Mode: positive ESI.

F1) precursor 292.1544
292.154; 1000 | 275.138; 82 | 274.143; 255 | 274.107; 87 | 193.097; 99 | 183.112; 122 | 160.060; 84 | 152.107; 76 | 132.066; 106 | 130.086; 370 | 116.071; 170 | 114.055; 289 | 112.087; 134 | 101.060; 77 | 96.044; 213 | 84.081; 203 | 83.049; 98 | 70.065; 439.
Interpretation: Composition C16H22NO4+; not identified further. Confidence 0.98. Retention time: 1.1 min.
Assigned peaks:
m/z 292.154 C16H22NO4+ (precursor)
m/z 274.143 C16H20NO3+ (loss of H2O)
m/z 160.060 C6H10NO4+
m/z 152.107 C9H14NO+
m/z 132.066 C5H10NO3+
m/z 130.086 C6H12NO2+
m/z 116.071 C5H10NO2+
m/z 114.055 C5H8NO2+
m/z 101.060 C5H9O2+
m/z 96.044 C5H6NO+
m/z 84.081 C5H10N+
m/z 83.049 C5H7O+
m/z 70.065 C4H8N+
Candidates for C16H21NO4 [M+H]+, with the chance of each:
CCCCC=CC(=O)NC(Cc1ccc(O)cc1)C(=O)O (in silico) 12%
other 88%

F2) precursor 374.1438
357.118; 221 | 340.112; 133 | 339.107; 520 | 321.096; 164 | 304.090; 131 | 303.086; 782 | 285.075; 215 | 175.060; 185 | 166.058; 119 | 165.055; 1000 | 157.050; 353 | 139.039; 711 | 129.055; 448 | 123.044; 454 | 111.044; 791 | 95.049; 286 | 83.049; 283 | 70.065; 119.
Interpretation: Composition C16H24NO9+; not identified further. Likely class: Organooxygen compounds. Confidence 1.00. Retention time: 2.1 min.
Assigned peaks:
m/z 357.118 C16H21O9+ (loss of NH3)
m/z 339.107 C16H19O8+ (loss of H2O + NH3)
m/z 321.096 C16H17O7+ (loss of 2 H2O + NH3)
m/z 303.086 C16H15O6+ (loss of H9NO3)
m/z 285.075 C16H13O5+ (loss of H11NO4)
m/z 175.060 C7H11O5+
m/z 165.055 C9H9O3+
m/z 157.050 C7H9O4+
m/z 139.039 C7H7O3+
m/z 129.055 C6H9O3+
m/z 123.044 C7H7O2+
m/z 111.044 C6H7O2+
m/z 95.049 C6H7O+
m/z 83.049 C5H7O+

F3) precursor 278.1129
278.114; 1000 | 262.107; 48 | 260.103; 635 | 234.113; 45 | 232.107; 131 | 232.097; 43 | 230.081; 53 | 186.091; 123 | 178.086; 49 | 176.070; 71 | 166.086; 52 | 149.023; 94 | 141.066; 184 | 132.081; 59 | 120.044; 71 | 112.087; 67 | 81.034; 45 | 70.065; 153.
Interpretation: Composition C13H16N3O4+; not identified further. Confidence 0.95. Retention time: 1.7 min.
Assigned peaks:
m/z 278.114 C13H16N3O4+ (precursor)
m/z 260.103 C13H14N3O3+ (loss of H2O)
m/z 232.107 C12H14N3O2+ (loss of CH2O2)
m/z 186.091 C12H12NO+ (loss of CH4N2O3)
m/z 178.086 C10H12NO2+
m/z 176.070 C10H10NO2+
m/z 166.086 C9H12NO2+
m/z 149.023 C8H5O3+
m/z 141.066 C6H9N2O2+
m/z 132.081 C9H10N+
m/z 120.044 C7H6NO+
m/z 112.087 C5H10N3+
m/z 81.034 C5H5O+
m/z 70.065 C4H8N+

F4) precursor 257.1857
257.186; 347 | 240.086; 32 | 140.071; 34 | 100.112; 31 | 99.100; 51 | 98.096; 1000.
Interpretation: C13H25N2O3+; most likely C13H24N2O3 as [M+H]+. No structure assigned. Likely class: Carboxylic acids and derivatives. Confidence 0.94. Retention time: 1.9 min.
Assigned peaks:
m/z 257.186 C13H25N2O3+ (precursor)
m/z 98.096 C6H12N+

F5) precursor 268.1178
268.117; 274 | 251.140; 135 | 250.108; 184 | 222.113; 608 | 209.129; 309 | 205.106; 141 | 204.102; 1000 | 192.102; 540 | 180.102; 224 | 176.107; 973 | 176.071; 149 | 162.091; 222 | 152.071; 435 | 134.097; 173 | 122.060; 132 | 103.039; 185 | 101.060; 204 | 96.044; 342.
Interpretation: Composition C13H18NO5+; not identified further. Confidence 0.99. Retention time: 1.2 min.
Assigned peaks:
m/z 268.117 C13H18NO5+ (precursor)
m/z 250.108 C13H16NO4+ (loss of H2O)
m/z 222.113 C12H16NO3+ (loss of CH2O2)
m/z 204.102 C12H14NO2+ (loss of CH2O2 + H2O)
m/z 192.102 C11H14NO2+ (loss of C2H4O3)
m/z 180.102 C10H14NO2+ (loss of C3H4O3)
m/z 176.107 C11H14NO+ (loss of C2H4O4)
m/z 176.071 C10H10NO2+ (loss of C3H8O3)
m/z 162.091 C10H12NO+
m/z 152.071 C8H10NO2+
m/z 134.097 C9H12N+
m/z 122.060 C7H8NO+
m/z 103.039 C4H7O3+
m/z 101.060 C5H9O2+
m/z 96.044 C5H6NO+

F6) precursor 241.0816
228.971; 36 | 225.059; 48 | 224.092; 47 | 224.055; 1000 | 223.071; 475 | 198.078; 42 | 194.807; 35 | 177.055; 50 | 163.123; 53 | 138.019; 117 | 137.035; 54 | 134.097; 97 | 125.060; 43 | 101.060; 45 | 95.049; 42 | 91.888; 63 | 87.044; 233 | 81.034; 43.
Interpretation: C10H13N2O5+; most likely C10H12N2O5 as [M+H]+. No structure assigned. Confidence 0.84. Retention time: 1.7 min.
Assigned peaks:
m/z 224.055 C10H10NO5+ (loss of NH3)
m/z 223.071 C10H11N2O4+ (loss of H2O)
m/z 138.019 C6H4NO3+
m/z 137.035 C6H5N2O2+
m/z 134.097 C9H12N+
m/z 125.060 C7H9O2+
m/z 101.060 C5H9O2+
m/z 95.049 C6H7O+
m/z 87.044 C4H7O2+
m/z 81.034 C5H5O+

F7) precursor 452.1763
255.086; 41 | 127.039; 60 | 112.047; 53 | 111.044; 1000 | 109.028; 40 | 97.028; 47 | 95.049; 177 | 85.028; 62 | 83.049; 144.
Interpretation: C18H30NO12+; most likely C18H26O12 as [M+NH4]+. No structure assigned. Confidence 0.99. Retention time: 1.6 min.
Assigned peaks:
m/z 255.086 C12H15O6+
m/z 127.039 C6H7O3+
m/z 111.044 C6H7O2+
m/z 109.028 C6H5O2+
m/z 97.028 C5H5O2+
m/z 95.049 C6H7O+
m/z 85.028 C4H5O2+
m/z 83.049 C5H7O+

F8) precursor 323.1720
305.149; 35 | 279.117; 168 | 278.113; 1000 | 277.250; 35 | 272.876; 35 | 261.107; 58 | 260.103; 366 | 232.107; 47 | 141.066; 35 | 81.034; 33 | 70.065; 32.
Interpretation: Unknown. Retention time: 1.7 min.

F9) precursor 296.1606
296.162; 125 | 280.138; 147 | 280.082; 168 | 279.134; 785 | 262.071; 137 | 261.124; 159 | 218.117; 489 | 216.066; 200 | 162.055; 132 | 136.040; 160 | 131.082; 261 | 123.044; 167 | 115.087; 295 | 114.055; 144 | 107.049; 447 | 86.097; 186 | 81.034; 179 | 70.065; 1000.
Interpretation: Composition C14H22N3O4+; not identified further. Confidence 0.98. Retention time: 1.3 min.
Assigned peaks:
m/z 296.162 C14H22N3O4+ (precursor)
m/z 279.134 C14H19N2O4+ (loss of NH3)
m/z 261.124 C14H17N2O3+ (loss of H2O + NH3)
m/z 218.117 C13H16NO2+ (loss of CH6N2O2)
m/z 162.055 C9H8NO2+
m/z 136.040 C7H6NO2+
m/z 131.082 C5H11N2O2+
m/z 123.044 C7H7O2+
m/z 115.087 C5H11N2O+
m/z 114.055 C5H8NO2+
m/z 107.049 C7H7O+
m/z 86.097 C5H12N+
m/z 81.034 C5H5O+
m/z 70.065 C4H8N+

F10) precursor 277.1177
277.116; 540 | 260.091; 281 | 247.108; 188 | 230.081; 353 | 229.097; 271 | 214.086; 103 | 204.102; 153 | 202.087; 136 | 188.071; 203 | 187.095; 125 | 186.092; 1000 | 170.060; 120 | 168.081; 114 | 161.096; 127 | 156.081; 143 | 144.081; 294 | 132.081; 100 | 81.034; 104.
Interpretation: Unknown. Retention time: 1.3 min.

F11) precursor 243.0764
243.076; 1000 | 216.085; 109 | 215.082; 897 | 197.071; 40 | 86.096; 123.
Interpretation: C13H11N2O3+; most likely C13H10N2O3 as [M+H]+. No structure assigned. Confidence 0.99. Retention time: 2.1 min.
Assigned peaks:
m/z 243.076 C13H11N2O3+ (precursor)
m/z 215.082 C12H11N2O2+ (loss of CO)
m/z 197.071 C12H9N2O+ (loss of CH2O2)

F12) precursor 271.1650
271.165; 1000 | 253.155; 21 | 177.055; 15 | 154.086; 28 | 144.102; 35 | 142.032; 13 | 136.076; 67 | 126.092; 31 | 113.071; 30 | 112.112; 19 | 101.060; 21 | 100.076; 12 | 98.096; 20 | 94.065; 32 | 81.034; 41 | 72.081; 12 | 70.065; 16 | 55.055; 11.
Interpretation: Best ion formula, uncertain: C13H23N2O4+. Confidence 0.79. Retention time: 2.1 min.
Assigned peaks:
m/z 271.165 C13H23N2O4+ (precursor)
m/z 253.155 C13H21N2O3+ (loss of H2O)
m/z 154.086 C8H12NO2+
m/z 144.102 C7H14NO2+
m/z 136.076 C8H10NO+
m/z 126.092 C7H12NO+
m/z 113.071 C5H9N2O+
m/z 112.112 C7H14N+
m/z 101.060 C5H9O2+
m/z 100.076 C5H10NO+
m/z 98.096 C6H12N+
m/z 94.065 C6H8N+
m/z 81.034 C5H5O+
m/z 72.081 C4H10N+
m/z 70.065 C4H8N+
m/z 55.055 C4H7+

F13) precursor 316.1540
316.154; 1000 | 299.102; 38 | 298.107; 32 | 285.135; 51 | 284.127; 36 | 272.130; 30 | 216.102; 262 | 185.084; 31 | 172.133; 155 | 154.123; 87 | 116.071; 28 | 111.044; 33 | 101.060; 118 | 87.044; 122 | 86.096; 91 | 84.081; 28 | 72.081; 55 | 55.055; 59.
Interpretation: Composition C18H22NO4+; not identified further. Confidence 0.99. Retention time: 1.4 min.
Assigned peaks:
m/z 316.154 C18H22NO4+ (precursor)
m/z 285.135 C17H19NO3+•
m/z 284.127 C17H18NO3+ (loss of CH4O)
m/z 216.102 C13H14NO2+
m/z 185.084 C12H11NO+•
m/z 154.123 C9H16NO+
m/z 116.071 C5H10NO2+
m/z 111.044 C6H7O2+
m/z 101.060 C5H9O2+
m/z 87.044 C4H7O2+
m/z 86.096 C5H12N+
m/z 84.081 C5H10N+
m/z 72.081 C4H10N+
m/z 55.055 C4H7+

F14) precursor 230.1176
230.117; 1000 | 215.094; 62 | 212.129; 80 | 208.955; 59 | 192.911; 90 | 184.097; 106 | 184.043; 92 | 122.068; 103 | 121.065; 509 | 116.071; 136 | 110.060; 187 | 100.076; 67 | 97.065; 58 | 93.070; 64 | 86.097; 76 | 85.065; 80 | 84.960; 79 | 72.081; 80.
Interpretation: Composition C14H16NO2+; not identified further. Confidence 0.93. Retention time: 1.8 min.
Assigned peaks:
m/z 230.117 C14H16NO2+ (precursor)
m/z 215.094 C13H13NO2+•
m/z 121.065 C8H9O+
m/z 116.071 C5H10NO2+
m/z 110.060 C6H8NO+
m/z 100.076 C5H10NO+
m/z 97.065 C6H9O+
m/z 93.070 C7H9+
m/z 85.065 C5H9O+
m/z 72.081 C4H10N+

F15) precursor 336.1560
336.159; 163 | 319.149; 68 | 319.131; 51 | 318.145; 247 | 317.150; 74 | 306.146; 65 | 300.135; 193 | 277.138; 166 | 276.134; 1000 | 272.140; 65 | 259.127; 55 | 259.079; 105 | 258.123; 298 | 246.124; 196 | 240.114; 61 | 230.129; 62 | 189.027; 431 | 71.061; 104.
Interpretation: C16H22N3O5+; most likely C16H21N3O5 as [M+H]+. No structure assigned. Confidence 0.91. Retention time: 1.2 min.
Assigned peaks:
m/z 336.159 C16H22N3O5+ (precursor)
m/z 318.145 C16H20N3O4+ (loss of H2O)
m/z 306.146 C15H20N3O4+ (loss of CH2O)
m/z 300.135 C16H18N3O3+ (loss of 2 H2O)
m/z 276.134 C14H18N3O3+ (loss of C2H4O2)
m/z 272.140 C15H18N3O2+ (loss of CH2O2 + H2O)
m/z 258.123 C14H16N3O2+ (loss of C2H6O3)
m/z 246.124 C13H16N3O2+ (loss of C3H6O3)
m/z 240.114 C14H14N3O+ (loss of C2H8O4)
m/z 230.129 C13H16N3O+
m/z 71.061 C3H7N2+

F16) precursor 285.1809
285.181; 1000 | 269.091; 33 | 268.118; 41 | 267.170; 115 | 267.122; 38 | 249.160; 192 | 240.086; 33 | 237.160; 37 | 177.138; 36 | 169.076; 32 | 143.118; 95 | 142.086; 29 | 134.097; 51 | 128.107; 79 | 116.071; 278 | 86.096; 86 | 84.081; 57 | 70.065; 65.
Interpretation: Best ion formula, uncertain: C14H25N2O4+. Confidence 0.82. Retention time: 2.1 min.
Assigned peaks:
m/z 285.181 C14H25N2O4+ (precursor)
m/z 267.170 C14H23N2O3+ (loss of H2O)
m/z 249.160 C14H21N2O2+ (loss of 2 H2O)
m/z 237.160 C13H21N2O2+ (loss of CH4O2)
m/z 177.138 C11H17N2+
m/z 169.076 C11H9N2+
m/z 143.118 C7H15N2O+
m/z 142.086 C7H12NO2+
m/z 134.097 C9H12N+
m/z 128.107 C7H14NO+
m/z 116.071 C5H10NO2+
m/z 86.096 C5H12N+
m/z 84.081 C5H10N+
m/z 70.065 C4H8N+

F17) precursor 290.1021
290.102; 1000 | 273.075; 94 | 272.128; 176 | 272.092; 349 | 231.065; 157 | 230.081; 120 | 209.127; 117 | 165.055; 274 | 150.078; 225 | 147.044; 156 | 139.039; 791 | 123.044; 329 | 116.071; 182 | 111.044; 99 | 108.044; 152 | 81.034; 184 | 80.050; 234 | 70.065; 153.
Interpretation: Composition C15H16NO5+; not identified further. Confidence 0.98. Retention time: 2.0 min.
Assigned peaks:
m/z 290.102 C15H16NO5+ (precursor)
m/z 273.075 C15H13O5+ (loss of NH3)
m/z 272.092 C15H14NO4+ (loss of H2O)
m/z 231.065 C13H11O4+ (loss of C2H5NO)
m/z 230.081 C13H12NO3+ (loss of C2H4O2)
m/z 165.055 C9H9O3+
m/z 147.044 C9H7O2+
m/z 139.039 C7H7O3+
m/z 123.044 C7H7O2+
m/z 116.071 C5H10NO2+
m/z 111.044 C6H7O2+
m/z 108.044 C6H6NO+
m/z 81.034 C5H5O+
m/z 80.050 C5H6N+
m/z 70.065 C4H8N+
Candidates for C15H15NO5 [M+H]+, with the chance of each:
NC1Cc2c(O)cc(O)cc2OC1c1ccc(O)c(O)c1 21%
Oc1cc(O)c2c(c1)NC(c1ccc(O)c(O)c1)C(O)C2 7%
Nc1cc(O)c2c(c1)OC(c1ccc(O)c(O)c1)C(O)C2 4%
other 68%

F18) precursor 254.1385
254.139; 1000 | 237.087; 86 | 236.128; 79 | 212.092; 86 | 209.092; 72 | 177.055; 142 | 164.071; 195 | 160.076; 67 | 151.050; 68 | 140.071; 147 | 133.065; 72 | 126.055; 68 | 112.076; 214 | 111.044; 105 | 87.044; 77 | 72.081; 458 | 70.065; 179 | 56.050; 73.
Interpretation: Composition C13H20NO4+; not identified further. Confidence 0.93. Retention time: 1.3 min.
Assigned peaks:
m/z 254.139 C13H20NO4+ (precursor)
m/z 236.128 C13H18NO3+ (loss of H2O)
m/z 212.092 C10H14NO4+ (loss of C3H6)
m/z 177.055 C10H9O3+ (loss of C3H11NO)
m/z 164.071 C9H10NO2+ (loss of C4H10O2)
m/z 160.076 C10H10NO+ (loss of C3H10O3)
m/z 140.071 C7H10NO2+
m/z 133.065 C9H9O+
m/z 126.055 C6H8NO2+
m/z 112.076 C6H10NO+
m/z 111.044 C6H7O2+
m/z 87.044 C4H7O2+
m/z 72.081 C4H10N+
m/z 70.065 C4H8N+
m/z 56.050 C3H6N+

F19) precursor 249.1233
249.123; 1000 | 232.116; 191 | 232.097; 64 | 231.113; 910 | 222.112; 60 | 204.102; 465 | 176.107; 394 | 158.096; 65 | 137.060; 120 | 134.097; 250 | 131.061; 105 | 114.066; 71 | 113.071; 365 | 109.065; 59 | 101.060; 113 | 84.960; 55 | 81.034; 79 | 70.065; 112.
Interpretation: Composition C13H17N2O3+; not identified further. Confidence 0.97. Retention time: 1.2 min.
Assigned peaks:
m/z 249.123 C13H17N2O3+ (precursor)
m/z 232.097 C13H14NO3+ (loss of NH3)
m/z 231.113 C13H15N2O2+ (loss of H2O)
m/z 222.112 C12H16NO3+ (loss of HCN)
m/z 204.102 C12H14NO2+ (loss of CH3NO)
m/z 176.107 C11H14NO+ (loss of C2H3NO2)
m/z 158.096 C11H12N+ (loss of C2H5NO3)
m/z 137.060 C8H9O2+
m/z 134.097 C9H12N+
m/z 131.061 C8H7N2+
m/z 113.071 C5H9N2O+
m/z 109.065 C7H9O+
m/z 101.060 C5H9O2+
m/z 81.034 C5H5O+
m/z 70.065 C4H8N+

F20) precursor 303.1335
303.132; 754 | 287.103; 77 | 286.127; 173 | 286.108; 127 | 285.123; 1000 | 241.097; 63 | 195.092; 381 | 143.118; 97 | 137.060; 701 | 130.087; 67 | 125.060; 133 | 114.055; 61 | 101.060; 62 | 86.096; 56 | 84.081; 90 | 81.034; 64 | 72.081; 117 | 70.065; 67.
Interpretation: C16H19N2O4+; most likely C16H18N2O4 as [M+H]+. No structure assigned. Confidence 0.84. Retention time: 2.1 min.
Assigned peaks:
m/z 303.132 C16H19N2O4+ (precursor)
m/z 287.103 C15H15N2O4+ (loss of CH4)
m/z 286.108 C16H16NO4+ (loss of NH3)
m/z 285.123 C16H17N2O3+ (loss of H2O)
m/z 241.097 C14H13N2O2+ (loss of C2H6O2)
m/z 195.092 C13H11N2+
m/z 137.060 C8H9O2+
m/z 130.087 C6H12NO2+
m/z 125.060 C7H9O2+
m/z 114.055 C5H8NO2+
m/z 101.060 C5H9O2+
m/z 86.096 C5H12N+
m/z 84.081 C5H10N+
m/z 81.034 C5H5O+
m/z 72.081 C4H10N+
m/z 70.065 C4H8N+
Candidates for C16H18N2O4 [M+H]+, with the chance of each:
CC(=O)CCC(=O)NC(Cc1c[nH]c2ccccc12)C(=O)O (in silico) 13%
3-(1H-indol-3-yl)-2-(5-oxopentanoylamino)propanoic acid, O=CCCCC(=O)NC(Cc1c[nH]c2ccccc12)C(=O)O 4%
other 83%

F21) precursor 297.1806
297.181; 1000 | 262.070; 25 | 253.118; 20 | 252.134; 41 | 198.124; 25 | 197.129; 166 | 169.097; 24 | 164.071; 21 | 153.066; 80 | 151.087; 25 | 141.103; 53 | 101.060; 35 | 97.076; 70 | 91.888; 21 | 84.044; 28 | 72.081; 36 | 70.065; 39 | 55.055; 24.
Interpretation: Composition C15H25N2O4+; not identified further. Confidence 0.95. Retention time: 1.4 min.
Assigned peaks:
m/z 297.181 C15H25N2O4+ (precursor)
m/z 253.118 C12H17N2O4+ (loss of C3H8)
m/z 197.129 C10H17N2O2+
m/z 169.097 C8H13N2O2+
m/z 164.071 C9H10NO2+
m/z 153.066 C7H9N2O2+
m/z 151.087 C8H11N2O+
m/z 141.103 C7H13N2O+
m/z 101.060 C5H9O2+
m/z 97.076 C5H9N2+
m/z 84.044 C4H6NO+
m/z 72.081 C4H10N+
m/z 70.065 C4H8N+
m/z 55.055 C4H7+

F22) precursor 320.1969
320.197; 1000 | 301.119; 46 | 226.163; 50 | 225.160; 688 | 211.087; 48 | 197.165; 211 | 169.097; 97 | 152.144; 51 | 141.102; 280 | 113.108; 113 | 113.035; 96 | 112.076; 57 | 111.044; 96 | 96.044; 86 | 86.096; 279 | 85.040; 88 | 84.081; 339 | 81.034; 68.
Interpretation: Composition C17H26N3O3+; not identified further. Confidence 0.95. Retention time: 1.9 min.
Assigned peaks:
m/z 320.197 C17H26N3O3+ (precursor)
m/z 225.160 C12H21N2O2+ (loss of C5H5NO)
m/z 197.165 C11H21N2O+
m/z 169.097 C8H13N2O2+
m/z 152.144 C10H18N+
m/z 141.102 C7H13N2O+
m/z 113.108 C6H13N2+
m/z 113.035 C4H5N2O2+
m/z 112.076 C6H10NO+
m/z 111.044 C6H7O2+
m/z 96.044 C5H6NO+
m/z 86.096 C5H12N+
m/z 85.040 C3H5N2O+
m/z 84.081 C5H10N+
m/z 81.034 C5H5O+

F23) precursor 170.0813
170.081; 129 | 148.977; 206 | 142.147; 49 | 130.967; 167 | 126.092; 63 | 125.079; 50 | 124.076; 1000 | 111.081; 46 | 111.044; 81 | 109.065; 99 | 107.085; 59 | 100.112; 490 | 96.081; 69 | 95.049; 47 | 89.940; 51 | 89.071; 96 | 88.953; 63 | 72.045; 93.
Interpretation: Composition C8H12NO3+; not identified further. Confidence 0.99. Retention time: 1.5 min.
Assigned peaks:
m/z 170.081 C8H12NO3+ (precursor)
m/z 126.092 C7H12NO+ (loss of CO2)
m/z 124.076 C7H10NO+ (loss of CH2O2)
m/z 111.081 C7H11O+ (loss of CHNO2)
m/z 111.044 C6H7O2+ (loss of C2H5NO)
m/z 109.065 C7H9O+ (loss of CH3NO2)
m/z 96.081 C6H10N+ (loss of C2H2O3)
m/z 95.049 C6H7O+ (loss of C2H5NO2)
m/z 72.045 C3H6NO+ (loss of C5H6O2)

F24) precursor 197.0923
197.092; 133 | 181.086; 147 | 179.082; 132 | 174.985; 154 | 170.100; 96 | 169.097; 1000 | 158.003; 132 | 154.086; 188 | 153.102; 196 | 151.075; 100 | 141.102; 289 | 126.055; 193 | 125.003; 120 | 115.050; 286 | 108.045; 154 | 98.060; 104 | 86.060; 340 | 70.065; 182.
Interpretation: Composition C9H13N2O3+; not identified further. Confidence 0.98. Retention time: 1.7 min.
Assigned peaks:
m/z 197.092 C9H13N2O3+ (precursor)
m/z 179.082 C9H11N2O2+ (loss of H2O)
m/z 169.097 C8H13N2O2+ (loss of CO)
m/z 154.086 C8H12NO2+ (loss of HNCO)
m/z 153.102 C8H13N2O+ (loss of CO2)
m/z 141.102 C7H13N2O+ (loss of C2O2)
m/z 126.055 C6H8NO2+ (loss of C3H5NO)
m/z 115.050 C4H7N2O2+ (loss of C5H6O)
m/z 108.045 C6H6NO+ (loss of C3H7NO2)
m/z 98.060 C5H8NO+ (loss of C4H5NO2)
m/z 86.060 C4H8NO+
m/z 70.065 C4H8N+

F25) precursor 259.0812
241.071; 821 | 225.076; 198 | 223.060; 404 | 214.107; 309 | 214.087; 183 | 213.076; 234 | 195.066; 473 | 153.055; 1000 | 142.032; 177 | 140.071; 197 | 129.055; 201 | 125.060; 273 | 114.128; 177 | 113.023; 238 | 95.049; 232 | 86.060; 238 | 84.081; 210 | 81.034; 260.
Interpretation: Level 4: C11H14O7 | [M+H]+. Retention time: 1.4 min.
Assigned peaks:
m/z 241.071 C11H13O6+ (loss of H2O)
m/z 223.060 C11H11O5+ (loss of 2 H2O)
m/z 213.076 C10H13O5+ (loss of CH2O2)
m/z 195.066 C10H11O4+ (loss of CH2O2 + H2O)
m/z 153.055 C8H9O3+
m/z 129.055 C6H9O3+
m/z 125.060 C7H9O2+
m/z 113.023 C5H5O3+
m/z 95.049 C6H7O+
m/z 81.034 C5H5O+

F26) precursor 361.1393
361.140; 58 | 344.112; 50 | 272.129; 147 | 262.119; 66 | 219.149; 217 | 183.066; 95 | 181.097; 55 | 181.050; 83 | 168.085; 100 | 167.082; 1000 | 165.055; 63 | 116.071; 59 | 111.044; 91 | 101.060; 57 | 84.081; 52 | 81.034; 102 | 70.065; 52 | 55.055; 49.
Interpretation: Best ion formula, uncertain: C18H21N2O6+. Confidence 0.65. Retention time: 2.0 min.
Assigned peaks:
m/z 361.140 C18H21N2O6+ (precursor)
m/z 344.112 C18H18NO6+ (loss of NH3)
m/z 272.129 C16H18NO3+ (loss of C2H3NO3)
m/z 183.066 C9H11O4+
m/z 181.097 C9H13N2O2+
m/z 181.050 C9H9O4+
m/z 167.082 C8H11N2O2+
m/z 165.055 C9H9O3+
m/z 116.071 C5H10NO2+
m/z 111.044 C6H7O2+
m/z 101.060 C5H9O2+
m/z 84.081 C5H10N+
m/z 81.034 C5H5O+
m/z 70.065 C4H8N+
m/z 55.055 C4H7+

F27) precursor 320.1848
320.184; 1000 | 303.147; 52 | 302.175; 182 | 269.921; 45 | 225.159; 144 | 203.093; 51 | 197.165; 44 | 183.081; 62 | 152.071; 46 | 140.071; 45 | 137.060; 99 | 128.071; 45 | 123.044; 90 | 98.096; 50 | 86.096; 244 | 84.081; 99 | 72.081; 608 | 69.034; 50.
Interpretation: Level 4: C18H26NO4+. Retention time: 1.7 min.
Assigned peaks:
m/z 320.184 C18H26NO4+ (precursor)
m/z 302.175 C18H24NO3+ (loss of H2O)
m/z 152.071 C8H10NO2+
m/z 140.071 C7H10NO2+
m/z 137.060 C8H9O2+
m/z 128.071 C6H10NO2+
m/z 123.044 C7H7O2+
m/z 98.096 C6H12N+
m/z 86.096 C5H12N+
m/z 84.081 C5H10N+
m/z 72.081 C4H10N+
m/z 69.034 C4H5O+

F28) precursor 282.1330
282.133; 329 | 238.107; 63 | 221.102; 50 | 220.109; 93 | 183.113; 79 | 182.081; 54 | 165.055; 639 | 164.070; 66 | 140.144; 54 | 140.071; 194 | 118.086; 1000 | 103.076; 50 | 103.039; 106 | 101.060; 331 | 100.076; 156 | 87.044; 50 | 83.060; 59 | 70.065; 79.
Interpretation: Best ion formula, uncertain: C14H20NO5+. Confidence 0.64. Retention time: 1.2 min.
Assigned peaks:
m/z 282.133 C14H20NO5+ (precursor)
m/z 238.107 C12H16NO4+ (loss of C2H4O)
m/z 182.081 C9H12NO3+
m/z 165.055 C9H9O3+
m/z 164.070 C9H10NO2+
m/z 140.071 C7H10NO2+
m/z 118.086 C5H12NO2+
m/z 103.076 C5H11O2+
m/z 103.039 C4H7O3+
m/z 101.060 C5H9O2+
m/z 100.076 C5H10NO+
m/z 87.044 C4H7O2+
m/z 70.065 C4H8N+

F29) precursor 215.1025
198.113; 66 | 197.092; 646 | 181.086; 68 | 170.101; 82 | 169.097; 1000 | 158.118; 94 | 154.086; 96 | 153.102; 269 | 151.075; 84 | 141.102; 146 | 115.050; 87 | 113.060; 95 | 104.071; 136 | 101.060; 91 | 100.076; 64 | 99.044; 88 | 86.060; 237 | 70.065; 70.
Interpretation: C9H15N2O4+; most likely C9H14N2O4 as [M+H]+. No structure assigned. Confidence 0.94. Retention time: 1.7 min.
Assigned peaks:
m/z 197.092 C9H13N2O3+ (loss of H2O)
m/z 169.097 C8H13N2O2+ (loss of CH2O2)
m/z 154.086 C8H12NO2+ (loss of CH3NO2)
m/z 153.102 C8H13N2O+ (loss of CH2O3)
m/z 141.102 C7H13N2O+ (loss of C2H2O3)
m/z 115.050 C4H7N2O2+
m/z 113.060 C6H9O2+
m/z 104.071 C4H10NO2+
m/z 101.060 C5H9O2+
m/z 100.076 C5H10NO+
m/z 99.044 C5H7O2+
m/z 86.060 C4H8NO+
m/z 70.065 C4H8N+

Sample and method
Source: Homo sapiens
Instrument: Q Exactive
Material: stool
Method: positive mode, Q Exactive
Clinical group: schizophrenia
Study: Schizophrenia and aging study
Keywords: Metabolomics, Stool, LC/MS
MassIVE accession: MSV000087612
